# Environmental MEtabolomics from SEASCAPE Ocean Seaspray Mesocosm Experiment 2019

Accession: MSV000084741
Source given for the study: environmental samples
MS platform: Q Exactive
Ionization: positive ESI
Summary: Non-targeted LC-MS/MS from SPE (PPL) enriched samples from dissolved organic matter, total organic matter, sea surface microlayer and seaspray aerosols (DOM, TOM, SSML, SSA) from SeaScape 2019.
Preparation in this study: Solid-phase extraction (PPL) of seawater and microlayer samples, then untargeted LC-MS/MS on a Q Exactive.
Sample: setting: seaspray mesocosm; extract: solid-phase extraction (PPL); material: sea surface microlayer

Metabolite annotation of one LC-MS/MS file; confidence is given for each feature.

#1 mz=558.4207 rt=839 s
Small peaks: 55.0541 [C4H7+], 57.0332 [C3H5O+], 73.0646, 107.0699 [C4H11O3+], 115.0752 [C6H11O2+], 118.0939, 123.1162 [C9H15+], 134.0890, 175.1327 | Mid-size peaks: 69.0696 [C5H9+], 81.0694 [C6H9+], 83.0852 [C6H11+], 87.0437 [C4H7O2+], 95.0852 [C7H11+], 109.1008 [C8H13+], 111.1163 [C8H15+], 177.1121 [C8H17O4+] | Big peaks: 59.0489 [C3H7O+], 89.0594 [C4H9O2+], 97.1008 [C7H13+], 117.0907 [C6H13O2+], 133.0856 [C6H13O3+]
Call: C27H60NO10+; most likely C27H56O10 as [M+NH4]+. No structure assigned. (p = 0.95).
Possible structures for C27H56O10 [M+NH4]+ (probability): OCCCCCCCCCCCOCCOCCOCCOCCOCCOCCOCCOCCO (in silico) (0.09) | CCCCCCCCCC(O)COCCOCCOCCOCCOCCOCCOCCOCCO (0.06) | none of these (0.85)

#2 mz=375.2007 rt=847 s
Small peaks: 83.0489 [C5H7O+], 97.0645, 197.1176 | Mid-size peaks: 69.0696 [C5H9+], 101.0594 [C5H9O2+], 111.0437 [C6H7O2+], 115.0751 [C6H11O2+], 143.0701 [C7H11O3+], 147.0651 [C6H11O4+] | Big peaks: 129.0544 [C6H9O3+], 161.0806 [C7H13O4+], 215.1275 [C11H19O4+], 229.1431 [C12H21O4+]
Call: Composition C18H31O8+; not identified further. (p = 1.00)

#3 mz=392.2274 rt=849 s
Small peaks: 69.0695 [C5H9+], 97.0640, 101.0591 [C5H9O2+], 150.0258, 197.1154, 207.1002, 272.2087 | Mid-size peaks: 111.0436 [C6H7O2+], 115.0749 [C6H11O2+], 143.0699 [C7H11O3+], 147.0648 [C6H11O4+], 149.0232 [C8H5O3+], 161.0807 [C7H13O4+] | Big peaks: 129.0543 [C6H9O3+], 215.1272 [C11H19O4+], 229.1429 [C12H21O4+]
Call: C18H34NO8+; most likely C18H30O8 as [M+NH4]+. No structure assigned. (p = 1.00).
Possible structures for C18H30O8 [M+NH4]+ (probability): CC(C)(COC(=O)CCCCCC(=O)O)COC(=O)CCCCC(=O)O (in silico) (0.15) | none of these (0.85)

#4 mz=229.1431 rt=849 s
Small peaks: 73.0645, 83.0488 [C5H7O+], 101.0594, 147.0648 | Mid-size peaks: 69.0696 [C5H9+], 97.0644 [C6H9O+], 143.0700 [C7H11O3+ (C5H10O lost)], 161.0806 [C7H13O4+ (C5H8 lost)] | Big peaks: 111.0437 [C6H7O2+], 115.0750 [C6H11O2+], 129.0543 [C6H9O3+], 229.1428 [C12H21O4+ precursor]
Call: Composition C12H21O4+; not identified further. (p = 0.99)

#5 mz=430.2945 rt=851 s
Mid-size peaks: 76.0391 [C2H6NO2+], 121.0999, 145.1009 [C11H13+], 147.1170 [C11H15+], 159.1163 [C12H15+], 185.1313 [C14H17+], 199.1479 [C15H19+], 209.1322 [C16H17+], 211.1475 [C16H19+], 213.1633 [C16H21+], 225.1636 [C17H21+], 227.1432 [C16H19O+], 227.1785 [C17H23+], 229.1588 [C16H21O+], 241.1572, 241.1958, 243.1729, 295.2396 | Big peaks: 158.0811 [C7H12NO3+], 319.2416 [C24H31+], 337.2522 [C24H33O+ (C2H7NO3 lost)], 412.2845 [C26H38NO3+ (H2O lost)]
Call: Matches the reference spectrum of glycocholic acid. Formula C26H43NO6, ion [M+H-2H2O]+, structure CC(CCC(=O)NCC(=O)O)C1CCC2C3C(O)CC4CC(O)CCC4(C)C3CC(O)C12C.

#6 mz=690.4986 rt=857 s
Small peaks: 55.0539 [C4H7+], 59.0488 [C3H7O+], 67.0538, 73.0642 [C4H9O+], 87.0436 [C4H7O2+], 123.1163 [C9H15+], 131.0694, 438.9500, 492.7779, 581.4316 | Mid-size peaks: 69.0696 [C5H9+], 81.0693 [C6H9+], 83.0851 [C6H11+], 95.0850 [C7H11+], 107.0697 [C4H11O3+], 109.1007 [C8H13+], 111.1165 [C8H15+], 117.0911 [C6H13O2+], 177.1116 [C8H17O4+] | Big peaks: 89.0594 [C4H9O2+], 97.1008 [C7H13+], 133.0857 [C6H13O3+]
Call: C33H72NO13+; most likely C33H68O13 as [M+NH4]+. No structure assigned. Class: Organooxygen compounds. (p = 0.96).
Possible structures for C33H68O13 [M+NH4]+ (probability): OCCCCCCCCCCCOCCOCCOCCOCCOCCOCCOCCOCCOCCOCCOCCO (in silico) (0.11) | none of these (0.89)

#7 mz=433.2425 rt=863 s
Small peaks: 83.0489 [C5H7O+], 95.0850, 98.9840, 101.0592 [C5H9O2+], 127.0755, 143.0703 [C7H11O3+], 147.0654 [C6H11O4+], 161.0800 [C7H13O4+], 215.1273 | Mid-size peaks: 111.0438 [C6H7O2+], 129.0542 [C6H9O3+], 173.0805 [C8H13O4+], 217.1065 [C10H17O5+] | Big peaks: 155.0699 [C8H11O3+]
Call: Tentative composition C21H37O9+. (p = 0.84)

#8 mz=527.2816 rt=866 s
Small peaks: 129.0543 [C6H9O3+], 147.0650 [C6H11O4+], 241.1044 [C10H18NaO5+], 242.1077, 287.1851 [C15H27O5+], 288.1875, 309.1669 [C15H26NaO5+], 310.1706, 383.1669 [C17H28NaO8+], 456.2281, 457.2301 | Mid-size peaks: 455.2247 [C21H36NaO9+ (C4H8O lost)] | Big peaks: 527.2819 [C25H44NaO10+ precursor]
Call: C25H44NaO10+; most likely C25H44O10 as [M+Na]+. No structure assigned. (p = 0.94).
Possible structures for C25H44O10 [M+Na]+ (probability): CCC(O)COC(=O)CCCCC(=O)OCC(C)(C)COC(=O)CCCCC(=O)OCC(O)CC (in silico) (0.09) | CC(C)(COC(=O)CCCCC(=O)OCCCCO)COC(=O)CCCCC(=O)OCCCCO (in silico) (0.03) | none of these (0.88)

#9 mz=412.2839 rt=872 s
Mid-size peaks: 76.0390 [C2H6NO2+], 107.0852 [C8H11+], 159.1166 [C12H15+], 185.1322 [C14H17+], 189.1271 [C13H17O+], 199.1479 [C15H19+], 205.1220 [C13H17O2+], 209.1322 [C16H17+], 211.1478 [C16H19+], 213.1634 [C16H21+], 225.1635 [C17H21+], 227.1432 [C16H19O+], 227.1789 [C17H23+], 241.1946 [C18H25+], 295.2417 [C22H31+], 309.2574 [C23H33+], 320.2450, 338.2556 | Big peaks: 158.0809 [C7H12NO3+], 319.2416 [C24H31+ (C2H7NO3 lost)], 337.2522 [C24H33O+ (C2H5NO2 lost)], 412.2841 [C26H38NO3+ precursor]
Call: C26H38NO3+; most likely C26H41NO5 as [M+H-2H2O]+. No structure assigned. Class: Steroids and steroid derivatives. (p = 0.91)

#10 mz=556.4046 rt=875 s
Small peaks: 55.9816, 57.0333 [C3H5O+], 69.0693, 75.0435, 89.0589, 99.0793, 101.0952, 279.0908, 341.1212, 455.2247, 456.2235 | Mid-size peaks: 97.0644 [C6H9O+], 175.1328 [C9H19O3+] | Big peaks: 59.0489 [C3H7O+], 115.0751 [C6H11O2+], 117.0907 [C6H13O2+]
Call: C27H58NO10+; most likely C27H54O10 as [M+NH4]+. No structure assigned. (p = 0.95).
Possible structures for C27H54O10 [M+NH4]+ (probability): CC(O)COC(C)COC(C)COC(C)COC(C)COC(C)COC(C)COC(C)COCC1CO1 (in silico) (0.11) | CC(CO)OCC(C)OCC(C)OCC(C)OCC(C)OCC(C)OCC(C)OCC(C)OCC1CO1 (in silico) (0.03) | none of these (0.86)

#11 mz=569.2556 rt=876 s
Small peaks: 223.0941 [C10H16NaO4+], 318.1640, 351.1408 [C16H24NaO7+], 370.1544, 423.1989 [C20H32NaO8+], 424.2016, 441.2087 [C20H34NaO9+], 442.2121 | Mid-size peaks: 369.1516 [C16H26NaO8+] | Big peaks: 569.2558 [C26H42NaO12+ precursor]
Call: C26H42NaO12+; most likely C26H42O12 as [M+Na]+. No structure assigned. Class: Carboxylic acids and derivatives. (p = 0.98)

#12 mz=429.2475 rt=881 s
Small peaks: 83.0489 [C5H7O+], 102.0628, 112.0472, 116.0704, 130.0578, 133.1010, 148.0683, 151.1116 [C10H15O+], 169.1222, 283.1904 [C16H27O4+], 429.2461 [C22H37O8+ precursor] | Mid-size peaks: 69.0696 [C5H9+], 179.1066 [C11H15O2+], 197.1171 [C11H17O3+], 216.1311 | Big peaks: 101.0595 [C5H9O2+], 111.0438 [C6H7O2+], 129.0545 [C6H9O3+], 147.0651 [C6H11O4+], 215.1277 [C11H19O4+]
Call: Composition C22H37O8+; not identified further. (p = 0.99)

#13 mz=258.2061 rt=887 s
Small peaks: 93.0696, 97.0645 [C6H9O+], 109.1009, 111.0801 [C7H11O+], 125.0958, 131.0853, 191.1427 [C13H19O+ (CH9NO2 lost)], 209.1533 [C13H21O2+ (CH7NO lost)], 227.1639 [C13H23O3+ (CH5N lost)] | Mid-size peaks: 81.0696 [C6H9+], 83.0852 [C6H11+], 95.0852 [C7H11+], 97.1009 [C7H13+], 107.0853 [C8H11+], 121.1009 [C9H13+], 173.1323 [C13H17+ (CH11NO3 lost)], 181.1585 [C12H21O+ (C2H7NO2 lost)], 198.1850 [C12H24NO+ (C2H4O2 lost)], 208.1692 [C13H22NO+ (CH6O2 lost)] | Big peaks: 163.1480 [C12H19+ (C2H9NO3 lost)], 180.1745 [C12H22N+ (C2H6O3 lost)], 226.1799 [C13H24NO2+ (CH4O lost)]
Call: C14H28NO3+; most likely C14H27NO3 as [M+H]+. No structure assigned. (p = 0.99).
Possible structures for C14H27NO3 [M+H]+ (probability): COC(=O)CCCCCCCCCCCC(N)=O (in silico) (0.09) | 14-amino-14-oxotetradecanoic acid, NC(=O)CCCCCCCCCCCCC(=O)O (in silico) (0.03) | none of these (0.88)

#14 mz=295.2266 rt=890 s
Mid-size peaks: 67.0540 [C5H7+], 71.0853 [C5H11+], 81.0696 [C6H9+], 93.0696 [C7H9+], 95.0489 [C6H7O+], 95.0853 [C7H11+], 99.0801 [C6H11O+], 107.0853 [C8H11+], 109.1009 [C8H13+], 121.1010 [C9H13+], 133.1010 [C10H13+], 135.1168 [C10H15+], 137.0960 [C9H13O+], 139.1115 [C9H15O+], 161.1323 [C12H17+], 165.1272 [C11H17O+], 179.1430 [C12H19O+], 221.1536 [C14H21O2+ (C4H10O lost)], 278.2194 | Big peaks: 151.1116 [C10H15O+], 277.2160 [C18H29O2+ (H2O lost)], 295.2266 [C18H31O3+ precursor]
Call: Composition C18H31O3+; not identified further. (p = 1.00)

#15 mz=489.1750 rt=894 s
Small peaks: 73.0645 [C4H9O+], 167.0337, 199.0749, 261.1118 [C15H17O4+], 323.1483 [C17H23O6+], 359.0754 [C18H15O8+], 383.1114, 385.0914 [C20H17O8+], 401.1225 | Mid-size peaks: 69.0696 [C5H9+], 193.0492 [C10H9O4+], 217.0856 [C13H13O3+], 235.0960 [C13H15O4+], 255.0860 [C12H15O6+], 341.0651 [C18H13O7+], 427.1381 [C23H23O8+ (C2H6O2 lost)] | Big peaks: 149.0231 [C8H5O3+]
Call: Composition C25H29O10+; not identified further. (p = 0.93)

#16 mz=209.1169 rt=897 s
Small peaks: 57.0696 [C4H9+], 83.0489 [C5H7O+], 93.0696 [C7H9+], 97.0645 [C6H9O+], 107.0489 [C7H7O+], 107.0852 [C8H11+], 109.0281 [C6H5O2+], 121.1011 [C9H13+ (C3H4O3 lost)], 125.0595 [C7H9O2+ (C5H8O lost)], 127.0753 [C7H11O2+ (C5H6O lost)], 135.0441 [C8H7O2+ (C4H10O lost)], 135.0800 [C9H11O+ (C3H6O2 lost)], 135.1167 [C10H15+ (C2H2O3 lost)], 145.1011 [C11H13+ (CH2O2 + H2O lost)], 149.0961 [C10H13O+ (C2H4O2 lost)], 163.1116 [C11H15O+ (CH2O2 lost)], 193.0857 [C11H13O3+ (CH4 lost)] | Mid-size peaks: 111.0438 [C6H7O2+ (C6H10O lost)], 153.0544 [C8H9O3+ (C4H8 lost)], 181.1221 [C11H17O2+ (CO lost)], 191.1064 [C12H15O2+ (H2O lost)] | Big peaks: 209.1169 [C12H17O3+ precursor]
Call: Composition C12H17O3+; not identified further. (p = 1.00)

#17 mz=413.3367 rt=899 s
Small peaks: 133.0968 [C5H13N2O2+], 141.0657, 158.0810, 359.3053, 378.3000, 396.3101 [C23H42NO4+ (NH3 lost)] | Mid-size peaks: 70.0649 [C4H8N+], 116.0703 [C5H10NO2+] | Big peaks: 115.0863 [C5H11N2O+]
Call: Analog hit: FA 16:1 amide of ornithine | [M+H]+ | delta +44.0262 | +C2H4O. (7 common, 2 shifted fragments) Formula C23H44N2O4, [M+H]+. Treat the relationship as a lead only.

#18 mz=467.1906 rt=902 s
Small peaks: 59.0488, 84.0801, 101.0592, 129.1013, 130.0849, 157.0498 [C7H9O4+], 167.0341 [C8H7O4+], 185.0800 [C9H13O4+], 217.0852, 265.0826, 351.1047 | Mid-size peaks: 69.0697 [C5H9+], 99.0073 [C4H3O3+], 207.0654 [C11H11O4+], 235.0965 [C13H15O4+], 253.1069 [C13H17O5+], 293.1385 [C16H21O5+], 391.1378 [C20H23O8+ (C3H8O2 lost)] | Big peaks: 149.0232 [C8H5O3+], 189.0545 [C11H9O3+]
Call: Composition C23H31O10+; not identified further. (p = 0.95)

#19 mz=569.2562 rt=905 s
Small peaks: 101.0592, 129.0547 [C6H9O3+], 147.0648 [C6H11O4+], 187.0957, 202.1145, 223.0945 [C10H16NaO4+], 370.1547, 384.1717, 401.2168, 424.2030, 469.2374 | Mid-size peaks: 201.1118 [C10H17O4+], 383.1677 [C17H28NaO8+], 423.1985 [C20H32NaO8+], 441.2082 [C20H34NaO9+] | Big peaks: 369.1515 [C16H26NaO8+], 569.2552 [C26H42NaO12+ precursor]
Call: C26H42NaO12+; most likely C26H42O12 as [M+Na]+. No structure assigned. Class: Carboxylic acids and derivatives. (p = 0.98)

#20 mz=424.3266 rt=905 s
Small peaks: 69.0698, 75.0439 [C3H7O2+], 98.0579, 101.0958 [C6H13O+], 106.0859, 109.1006, 176.0782, 210.0543, 295.3188, 303.8800, 325.2740 [C20H37O3+ (CH9NO4 lost)], 409.0781, 415.3726 | Mid-size peaks: 59.0490 [C3H7O+], 81.0697 [C6H9+], 88.0754, 97.0647 [C6H9O+], 117.0910 [C6H13O2+] | Big peaks: 57.0333 [C3H5O+], 99.0802 [C6H11O+], 115.0753 [C6H11O2+], 157.1224 [C9H17O2+]
Call: Composition C21H46NO7+; not identified further. (p = 1.00)

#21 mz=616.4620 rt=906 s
Small peaks: 57.0333 [C3H5O+], 67.0538 [C5H7+], 73.0644 [C4H9O+], 87.0435 [C4H7O2+], 97.0642 [C6H9O+], 115.0749 [C6H11O2+], 129.0541 [C6H9O3+], 131.0698 [C6H11O3+], 175.1323 [C9H19O3+] | Mid-size peaks: 69.0696 [C5H9+], 81.0695 [C6H9+], 83.0851 [C6H11+], 95.0850 [C7H11+], 97.1009 [C7H13+], 107.0696 [C4H11O3+], 109.1005 [C8H13+], 111.1165 [C8H15+], 177.1110 [C8H17O4+] | Big peaks: 59.0488 [C3H7O+], 89.0593 [C4H9O2+], 117.0907 [C6H13O2+], 133.0855 [C6H13O3+]
Call: C30H66NO11+; most likely C30H62O11 as [M+NH4]+. No structure assigned. Class: Organooxygen compounds. (p = 0.94).
Possible structures for C30H62O11 [M+NH4]+ (probability): CCCCCCCCCCC(O)COCCOCCOCCOCCOCCOCCOCCOCCOCCO (0.09) | CCCCCCCCOCC(C)OCC(C)OCCOCCOCCOCCOCCOCCOCCOCCO (in silico) (0.09) | none of these (0.82)

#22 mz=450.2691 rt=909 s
Small peaks: 69.0697, 82.0283, 99.0073, 101.0592 [C5H9O2+], 115.0752 [C6H11O2+], 143.0702 [C7H11O3+], 150.0262, 157.0497 [C7H9O4+], 158.0533, 183.1015 [C10H15O3+], 207.0642 [C11H11O4+], 329.1965, 359.2108 | Mid-size peaks: 111.0437 [C6H7O2+], 129.0544 [C6H9O3+], 147.0653 [C6H11O4+], 149.0233 [C8H5O3+], 161.0807 [C7H13O4+], 201.1120 [C10H17O4+] | Big peaks: 215.1275 [C11H19O4+], 273.1692 [C14H25O5+]
Call: C21H40NO9+; most likely C21H36O9 as [M+NH4]+. No structure assigned. (p = 0.96)

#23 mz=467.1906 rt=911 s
Small peaks: 117.0907, 167.0338 [C8H7O4+], 185.0803 [C9H13O4+], 203.1064, 351.1066 | Mid-size peaks: 59.0489 [C3H7O+], 69.0696 [C5H9+], 99.0074 [C4H3O3+], 157.0493 [C7H9O4+], 189.0545 [C11H9O3+], 207.0652 [C11H11O4+], 235.0963 [C13H15O4+], 253.1070 [C13H17O5+], 293.1378 [C16H21O5+], 391.1388 [C20H23O8+ (C3H8O2 lost)] | Big peaks: 149.0232 [C8H5O3+]
Call: Composition C23H31O10+; not identified further. (p = 0.95)

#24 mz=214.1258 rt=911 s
Small peaks: 57.0697 [C4H9+] | Mid-size peaks: 71.0853 [C5H11+] | Big peaks: 102.0006 [C3H4NOS+], 214.1260 [C11H20NOS+ precursor]
Call: C11H19NOS, seen as [M+H]+; assigned to Octhilinone, CCCCCCCCn1sccc1=O. (p = 0.97).
Possible structures for C11H19NOS [M+H]+ (probability): Octhilinone, CCCCCCCCn1sccc1=O (0.97) | none of these (0.03)

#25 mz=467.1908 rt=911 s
Small peaks: 167.0336 [C8H7O4+], 185.0805 [C9H13O4+], 351.1093 | Mid-size peaks: 59.0489 [C3H7O+], 69.0696 [C5H9+], 99.0073 [C4H3O3+], 157.0495 [C7H9O4+], 189.0544 [C11H9O3+], 207.0646 [C11H11O4+], 235.0961 [C13H15O4+], 253.1065 [C13H17O5+], 293.1379 [C16H21O5+], 391.1386 [C20H23O8+ (C3H8O2 lost)] | Big peaks: 149.0232 [C8H5O3+]
Call: Composition C23H31O10+; not identified further. (p = 0.95)
